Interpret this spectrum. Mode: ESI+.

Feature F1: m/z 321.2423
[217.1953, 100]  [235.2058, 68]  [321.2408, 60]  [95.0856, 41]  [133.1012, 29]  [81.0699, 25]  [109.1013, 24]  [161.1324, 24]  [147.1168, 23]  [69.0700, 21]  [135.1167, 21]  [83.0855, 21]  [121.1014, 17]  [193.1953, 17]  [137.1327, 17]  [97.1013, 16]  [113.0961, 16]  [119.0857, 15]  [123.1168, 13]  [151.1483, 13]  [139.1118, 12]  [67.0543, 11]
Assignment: The ion is C20H33O3+. Retention time: 1422 s.
Assigned peaks: 321.2408: precursor; 235.2058: C16H27O+ loss of C4H6O2; 217.1953: C16H25+; 193.1953: C14H25+; 161.1324: C12H17+; 151.1483: C11H19+; 147.1168: C11H15+; 139.1118: C9H15O+; 137.1327: C10H17+; 135.1167: C10H15+; 133.1012: C10H13+; 123.1168: C9H15+; 121.1014: C9H13+; 119.0857: C9H11+; 113.0961: C7H13O+; 109.1013: C8H13+; 97.1013: C7H13+; 95.0856: C7H11+; 83.0855: C6H11+; 81.0699: C6H9+; 69.0700: C5H9+; 67.0543: C5H7+

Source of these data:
Source given for the study: environmental samples
Material: algae extract 45% in marine DOM
Extract: PPL solid-phase extraction
Method: laboratory 24
Study: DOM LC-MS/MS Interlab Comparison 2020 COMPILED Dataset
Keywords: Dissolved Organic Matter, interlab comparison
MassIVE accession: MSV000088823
